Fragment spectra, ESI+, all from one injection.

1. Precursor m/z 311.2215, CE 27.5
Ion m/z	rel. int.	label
57.071	72	C4H9+
58.066	90
70.041	74
81.071	48	C6H9+
153.055	27	C8H9O3+
199.060	30
209.117	100	C12H17O3+
237.112	90
255.123	28
265.180	37	C16H25O3+ (C2H6O lost)
Composition C18H31O4+; not identified further. (p = 0.99).

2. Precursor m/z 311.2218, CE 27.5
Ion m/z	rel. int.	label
55.055	34	C4H7+
57.071	30	C4H9+
67.055	30	C5H7+
95.050	45	C6H7O+
111.045	47	C6H7O2+
209.118	100	C12H17O3+
223.133	54	C13H19O3+ (C5H12O lost)
237.112	82
275.201	53	C18H27O2+ (2 H2O lost)
293.211	43	C18H29O3+ (H2O lost)
Composition C18H31O4+; not identified further. (p = 0.99).

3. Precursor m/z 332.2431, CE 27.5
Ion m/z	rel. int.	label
58.066	27	C3H8N+
67.055	2	C5H7+
72.082	4	C4H10N+
81.071	3	C6H9+
93.070	2	C7H9+
144.102	5	C7H14NO2+
173.129	3
296.222	3	C17H30NO3+ (2 H2O lost)
314.233	11	C17H32NO4+ (H2O lost)
332.243	100	C17H34NO5+ precursor
Ion C17H34NO5+, likely [M+H]+ of C17H33NO5; structure open. (p = 0.96).

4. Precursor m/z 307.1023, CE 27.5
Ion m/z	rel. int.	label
69.034	41	C4H5O+
81.034	46	C5H5O+
85.029	84	C4H5O2+
97.029	32	C5H5O2+
99.045	46	C5H7O2+
103.039	71	C4H7O3+
109.029	28	C6H5O2+
127.039	100	C6H7O3+
145.050	22	C6H9O4+
163.039	35	C9H7O3+
Composition C12H19O9+; not identified further. (p = 1.00).

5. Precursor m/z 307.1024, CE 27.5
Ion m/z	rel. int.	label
69.034	44	C4H5O+
81.034	35	C5H5O+
85.029	93	C4H5O2+
97.029	34	C5H5O2+
99.044	51	C5H7O2+
103.039	76	C4H7O3+
109.029	25	C6H5O2+
127.039	100	C6H7O3+
145.049	29	C6H9O4+
187.060	17	C8H11O5+
Composition C12H19O9+; not identified further. (p = 1.00).

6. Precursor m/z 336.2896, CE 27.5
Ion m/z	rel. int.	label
58.066	16	C3H8N+
81.071	12	C6H9+
91.055	59	C7H7+
95.086	10	C7H11+
105.070	9	C8H9+
117.070	17	C9H9+
131.086	31	C10H11+
300.268	41	C21H34N+ (2 H2O lost)
318.279	27	C21H36NO+ (H2O lost)
336.289	100	C21H38NO2+ precursor
Ion C21H38NO2+, likely [M+H]+ of C21H37NO2; structure open. (p = 0.99).

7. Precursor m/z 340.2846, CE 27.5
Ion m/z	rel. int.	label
57.071	25	C4H9+
58.066	58	C3H8N+
81.071	27	C6H9+
86.061	100	C4H8NO+
95.086	45	C7H11+
110.097	64	C7H12N+
169.159	27	C11H21O+
263.237	24	C18H31O+ (C2H7NO2 lost)
294.279	56	C19H36NO+ (CH2O2 lost)
340.287	50	C20H38NO3+ precursor
Composition C20H38NO3+; not identified further. (p = 0.99).

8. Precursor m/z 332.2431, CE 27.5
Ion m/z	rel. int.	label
58.066	30	C3H8N+
67.055	3	C5H7+
72.082	4	C4H10N+
81.071	3	C6H9+
95.086	3	C7H11+
98.985	3
135.117	3	C10H15+
144.102	7	C7H14NO2+
314.232	11
332.243	100	C17H34NO5+ precursor
Ion C17H34NO5+, likely [M+H]+ of C17H33NO5; structure open. (p = 0.96).

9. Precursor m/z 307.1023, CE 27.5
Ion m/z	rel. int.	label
69.034	50	C4H5O+
81.034	39	C5H5O+
85.029	92	C4H5O2+
97.029	38	C5H5O2+
99.045	48	C5H7O2+
103.039	89	C4H7O3+
109.029	27	C6H5O2+
127.039	100	C6H7O3+
145.050	28	C6H9O4+
187.060	20	C8H11O5+
Composition C12H19O9+; not identified further. (p = 1.00).
Possible structures (probability): CC(O)(CC(=O)O)CC(=O)OCC1OC(O)C(O)C(O)C1O as [M+H-H2O]+ (30%) | OCC1=CC(O)C(O)C(OC2C(CO)OC(O)C(O)C2O)O1 as [M+H-H2O]+ (4%) | CC(=O)OCC1OC(OC2COC(=O)C2)C(O)C(O)C1O as [M+H]+ (in silico) (4%) | not listed (62%)

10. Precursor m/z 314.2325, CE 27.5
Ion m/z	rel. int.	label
58.066	6	C3H8N+
67.055	5	C5H7+
83.086	5	C6H11+
84.081	7	C5H10N+
91.055	4	C7H7+
93.070	6	C7H9+
128.107	9	C7H14NO+
137.060	5	C8H9O2+
296.222	18	C17H30NO3+ (H2O lost)
314.232	100	C17H32NO4+ precursor
Composition C17H32NO4+; not identified further. (p = 1.00).

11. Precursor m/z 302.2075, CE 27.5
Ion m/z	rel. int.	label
58.066	7	C3H8N+
72.082	100	C4H10N+
86.097	74	C5H12N+
132.102	8	C6H14NO2+
143.118	37	C7H15N2O+
157.134	34	C8H17N2O+
158.118	14	C8H16NO2+
171.113	20	C8H15N2O2+
185.129	13	C9H17N2O2+
203.140	7	C9H19N2O3+ (C5H9NO lost)
Ion C14H28N3O4+, likely [M+H]+ of C14H27N3O4; structure open. (p = 0.96).
Possible structures for C14H27N3O4 [M+H]+ (probability): Ala-Val-Ile, CCC(C)C(NC(=O)C(NC(=O)C(C)N)C(C)C)C(=O)O (17%) | Ala-Val-Leu, CC(C)CC(NC(=O)C(NC(=O)C(C)N)C(C)C)C(=O)O (12%) | not listed (71%)

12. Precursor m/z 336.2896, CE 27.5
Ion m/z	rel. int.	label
58.066	42	C3H8N+
67.055	42	C5H7+
79.055	29	C6H7+
81.071	47	C6H9+
91.055	17	C7H7+
93.070	27	C7H9+
95.086	31	C7H11+
107.086	18	C8H11+
318.279	100	C21H36NO+ (H2O lost)
336.290	96	C21H38NO2+ precursor
Ion C21H38NO2+, likely [M+H]+ of C21H37NO2; structure open. (p = 0.96).

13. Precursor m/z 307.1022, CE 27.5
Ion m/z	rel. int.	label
69.034	41	C4H5O+
81.034	29	C5H5O+
85.029	81	C4H5O2+
97.029	31	C5H5O2+
99.044	43	C5H7O2+
103.039	75	C4H7O3+
109.029	24	C6H5O2+
127.039	100	C6H7O3+
145.050	27	C6H9O4+
187.060	18	C8H11O5+
Composition C12H19O9+; not identified further. (p = 1.00).

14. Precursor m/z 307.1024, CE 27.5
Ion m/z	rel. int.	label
69.034	41	C4H5O+
81.034	32	C5H5O+
85.029	88	C4H5O2+
97.029	30	C5H5O2+
99.044	48	C5H7O2+
103.039	79	C4H7O3+
109.029	27	C6H5O2+
127.039	100	C6H7O3+
145.049	26	C6H9O4+
187.060	18	C8H11O5+
Composition C12H19O9+; not identified further. (p = 1.00).

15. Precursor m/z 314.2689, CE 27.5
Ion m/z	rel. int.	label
60.045	4
67.055	7	C5H7+
81.071	6	C6H9+
95.050	100	C6H7O+
102.092	10
251.200	5	C16H27O2+ (C2H9NO lost)
278.248	10	C18H32NO+ (2 H2O lost)
296.258	25	C18H34NO2+ (H2O lost)
314.269	25	C18H36NO3+ precursor
Composition C18H36NO3+; not identified further. (p = 0.98).

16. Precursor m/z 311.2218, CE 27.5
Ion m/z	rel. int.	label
55.055	71	C4H7+
67.055	43	C5H7+
69.071	37	C5H9+
81.071	45	C6H9+
83.086	56	C6H11+
95.050	46	C6H7O+
97.102	47	C7H13+
209.117	47	C12H17O3+
237.112	40
293.211	100	C18H29O3+ (H2O lost)
Composition C18H31O4+; not identified further. (p = 1.00).

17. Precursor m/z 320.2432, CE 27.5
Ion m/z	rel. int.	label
67.055	23	C5H7+
70.066	33	C4H8N+
81.071	26	C6H9+
95.086	23	C7H11+
116.071	26	C5H10NO2+
120.081	24	C8H10N+
266.211	23	C16H28NO2+ (3 H2O lost)
284.222	29	C16H30NO3+ (2 H2O lost)
302.232	56	C16H32NO4+ (H2O lost)
320.243	100	C16H34NO5+ precursor
Ion C16H34NO5+, likely [M+H]+ of C16H33NO5; structure open. (p = 0.92).

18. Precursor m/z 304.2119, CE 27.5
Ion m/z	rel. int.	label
58.066	32	C3H8N+
67.055	12	C5H7+
71.050	15	C4H7O+
81.071	35	C6H9+
95.086	25	C7H11+
224.201	26	C14H26NO+ (CH4O4 lost)
226.180	12	C13H24NO2+ (C2H6O3 lost)
242.212	29	C14H28NO2+ (CH2O3 lost)
286.201	69	C15H28NO4+ (H2O lost)
304.212	100	C15H30NO5+ precursor
Ion C15H30NO5+, likely [M+H]+ of C15H29NO5; structure open. (p = 0.92).

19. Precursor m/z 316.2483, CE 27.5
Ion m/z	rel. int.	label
56.050	2	C3H6N+
58.066	21	C3H8N+
67.055	2	C5H7+
72.082	4	C4H10N+
81.071	2	C6H9+
95.086	2	C7H11+
254.212	1	C15H28NO2+ (C2H6O2 lost)
280.227	5	C17H30NO2+ (2 H2O lost)
298.238	5	C17H32NO3+ (H2O lost)
316.248	100	C17H34NO4+ precursor
Composition C17H34NO4+; not identified further. (p = 1.00).

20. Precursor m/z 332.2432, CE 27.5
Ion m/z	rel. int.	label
58.066	12	C3H8N+
72.082	18	C4H10N+
84.081	5	C5H10N+
86.097	4	C5H12N+
108.081	5	C7H10N+
126.091	7	C7H12NO+
144.102	27	C7H14NO2+
296.222	4	C17H30NO3+ (2 H2O lost)
314.232	12	C17H32NO4+ (H2O lost)
332.243	100	C17H34NO5+ precursor
Ion C17H34NO5+, likely [M+H]+ of C17H33NO5; structure open. (p = 0.95).
